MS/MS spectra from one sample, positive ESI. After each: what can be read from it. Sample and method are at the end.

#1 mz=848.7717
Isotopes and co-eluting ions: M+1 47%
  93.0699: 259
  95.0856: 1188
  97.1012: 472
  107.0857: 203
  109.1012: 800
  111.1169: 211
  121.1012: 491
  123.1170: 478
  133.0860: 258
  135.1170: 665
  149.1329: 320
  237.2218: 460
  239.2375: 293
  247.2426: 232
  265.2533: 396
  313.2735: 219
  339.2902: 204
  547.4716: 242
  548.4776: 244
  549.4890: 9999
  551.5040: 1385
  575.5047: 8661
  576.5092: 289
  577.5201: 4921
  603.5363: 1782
triacylglycerol; TG 50:2; C53H98O6; [M+NH4]+. Only the total of carbons and double bonds is known. Eluted at 14.1 min. CE 35.

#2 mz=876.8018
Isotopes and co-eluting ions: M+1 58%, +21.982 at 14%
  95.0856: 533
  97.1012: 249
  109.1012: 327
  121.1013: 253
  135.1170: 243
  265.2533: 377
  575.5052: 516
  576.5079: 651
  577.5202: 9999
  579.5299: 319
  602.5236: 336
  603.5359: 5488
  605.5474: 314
Main product ions: 603.5359 C39H71O4+, 577.5202 C37H69O4+, 575.5052 C37H67O4+, 95.0856 C7H11+. [M+NH4]+ of TG 52:2, C55H102O6 (rule-based lipid annotation). Eluted at 14.2 min. CE 35.

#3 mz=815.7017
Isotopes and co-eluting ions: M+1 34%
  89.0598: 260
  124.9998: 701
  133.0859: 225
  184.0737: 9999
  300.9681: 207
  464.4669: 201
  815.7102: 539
Main product ions: 184.0737 C5H15NO4P+, 124.9998 C2H6O4P+. Level 3: SM 42:1;O2 | C47H95N2O6P | [M+H]+. Eluted at 14.2 min. CE 35.

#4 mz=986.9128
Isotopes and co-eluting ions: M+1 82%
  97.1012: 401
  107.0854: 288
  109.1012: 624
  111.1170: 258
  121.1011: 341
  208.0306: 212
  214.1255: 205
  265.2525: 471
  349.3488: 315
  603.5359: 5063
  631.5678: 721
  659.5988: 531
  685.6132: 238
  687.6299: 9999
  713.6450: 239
triacylglycerol; TG 60:3; C63H116O6; [M+NH4]+. Only the total of carbons and double bonds is known. Eluted at 14.2 min. CE 35.

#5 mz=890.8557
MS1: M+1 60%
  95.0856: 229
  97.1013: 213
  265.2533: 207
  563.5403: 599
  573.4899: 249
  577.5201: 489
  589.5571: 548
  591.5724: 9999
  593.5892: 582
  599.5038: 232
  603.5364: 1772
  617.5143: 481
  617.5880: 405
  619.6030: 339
Likely formula C57H108O5 ([M+NH4]+, ion C57H112NO5+). Class: Glycerolipids. Eluted at 14.2 min. CE 35.

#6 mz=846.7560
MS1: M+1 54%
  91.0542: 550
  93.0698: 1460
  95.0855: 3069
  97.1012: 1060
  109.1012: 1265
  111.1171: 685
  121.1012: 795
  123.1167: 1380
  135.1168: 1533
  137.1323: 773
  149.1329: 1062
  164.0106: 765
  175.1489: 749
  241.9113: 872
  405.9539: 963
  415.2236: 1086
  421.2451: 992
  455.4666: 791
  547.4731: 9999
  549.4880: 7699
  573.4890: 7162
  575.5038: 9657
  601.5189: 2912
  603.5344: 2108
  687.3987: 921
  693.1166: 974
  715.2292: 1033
Fragment formulas: 575.5038 C37H67O4+, 573.4890 C37H65O4+, 549.4880 C35H65O4+, 547.4731 C35H63O4+. Lipid: TG 50:3 (C53H96O6, [M+NH4]+). Eluted at 14.1 min. CE 35.

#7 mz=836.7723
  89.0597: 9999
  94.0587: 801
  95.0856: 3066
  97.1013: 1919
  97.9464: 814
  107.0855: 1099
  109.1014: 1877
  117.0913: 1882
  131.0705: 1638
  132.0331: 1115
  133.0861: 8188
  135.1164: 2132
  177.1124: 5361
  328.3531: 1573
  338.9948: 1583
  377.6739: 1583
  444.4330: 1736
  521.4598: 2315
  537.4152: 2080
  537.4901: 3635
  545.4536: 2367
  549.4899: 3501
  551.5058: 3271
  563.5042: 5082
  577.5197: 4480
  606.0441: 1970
Likely formula C52H98O6 ([M+NH4]+, ion C52H102NO6+). Class: Glycerolipids. Eluted at 14.1 min. CE 35.

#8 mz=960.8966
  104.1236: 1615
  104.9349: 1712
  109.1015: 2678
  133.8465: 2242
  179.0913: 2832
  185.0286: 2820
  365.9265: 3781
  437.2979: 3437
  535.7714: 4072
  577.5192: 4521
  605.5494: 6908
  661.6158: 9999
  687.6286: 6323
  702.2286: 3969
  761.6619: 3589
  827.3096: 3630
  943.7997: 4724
Lipid: TG 58:2 (C61H114O6, [M+NH4]+). Only the total of carbons and double bonds is known. Eluted at 14.2 min. CE 35.

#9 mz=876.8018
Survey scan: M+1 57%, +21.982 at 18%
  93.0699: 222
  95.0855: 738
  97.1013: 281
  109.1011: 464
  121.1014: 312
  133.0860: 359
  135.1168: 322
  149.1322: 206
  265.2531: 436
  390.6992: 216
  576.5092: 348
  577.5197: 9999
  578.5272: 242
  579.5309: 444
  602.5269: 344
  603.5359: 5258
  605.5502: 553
triacylglycerol; TG 52:2; C55H102O6; [M+NH4]+. Eluted at 14.1 min. CE 35.

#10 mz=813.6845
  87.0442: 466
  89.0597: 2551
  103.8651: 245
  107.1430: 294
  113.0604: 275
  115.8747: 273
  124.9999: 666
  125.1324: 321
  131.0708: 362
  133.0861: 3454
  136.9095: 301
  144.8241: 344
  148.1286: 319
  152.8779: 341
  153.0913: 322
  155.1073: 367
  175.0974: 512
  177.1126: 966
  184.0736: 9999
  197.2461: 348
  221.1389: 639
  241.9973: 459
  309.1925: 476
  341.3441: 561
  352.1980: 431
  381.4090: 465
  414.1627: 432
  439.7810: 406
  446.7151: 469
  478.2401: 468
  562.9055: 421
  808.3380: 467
Lipid SM 42:2;O2 (C47H93N2O6P, [M+H]+); chains and positions are not fixed. Eluted at 14.2 min. CE 35.

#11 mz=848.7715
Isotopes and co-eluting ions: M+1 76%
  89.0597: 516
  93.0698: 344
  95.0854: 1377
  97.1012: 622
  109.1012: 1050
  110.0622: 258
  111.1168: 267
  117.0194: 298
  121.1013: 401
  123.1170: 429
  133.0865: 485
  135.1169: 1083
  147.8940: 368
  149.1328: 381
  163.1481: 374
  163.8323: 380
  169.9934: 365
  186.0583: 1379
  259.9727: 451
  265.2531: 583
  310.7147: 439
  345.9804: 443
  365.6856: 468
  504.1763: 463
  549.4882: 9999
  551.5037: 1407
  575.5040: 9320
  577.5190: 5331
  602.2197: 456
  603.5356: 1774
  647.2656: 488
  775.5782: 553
Lipid: TG 50:2 (C53H98O6, [M+NH4]+). Eluted at 14.2 min. CE 35.

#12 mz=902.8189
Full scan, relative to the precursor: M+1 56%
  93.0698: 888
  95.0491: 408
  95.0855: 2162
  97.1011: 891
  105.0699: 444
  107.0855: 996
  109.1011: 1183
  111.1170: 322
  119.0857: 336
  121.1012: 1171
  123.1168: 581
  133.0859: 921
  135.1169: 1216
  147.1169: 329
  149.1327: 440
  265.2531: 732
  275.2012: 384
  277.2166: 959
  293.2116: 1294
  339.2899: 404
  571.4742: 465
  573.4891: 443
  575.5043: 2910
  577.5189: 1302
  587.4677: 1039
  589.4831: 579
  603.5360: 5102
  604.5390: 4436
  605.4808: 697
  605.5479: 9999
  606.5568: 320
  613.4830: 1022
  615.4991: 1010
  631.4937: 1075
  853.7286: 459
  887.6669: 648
Fragments: 603.5360 C39H71O4+, 577.5189 C37H69O4+, 575.5043 C37H67O4+, 95.0855 C7H11+. [M+NH4]+ of TG 54:3, C57H104O6 (rule-based lipid annotation). Sum composition; the individual chains are not resolved. Eluted at 14.1 min. CE 35.

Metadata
Sample origin: Homo sapiens
Mass spectrometer: Obitrap ID-X Tribrid
This injection: clinical group: deceased body donor; time: 2-10 days (fresh, pre-placement); method: reversed-phase C18, positive ESI, lipidomics; decomposition stage: Fresh; material: tibial bone
Title: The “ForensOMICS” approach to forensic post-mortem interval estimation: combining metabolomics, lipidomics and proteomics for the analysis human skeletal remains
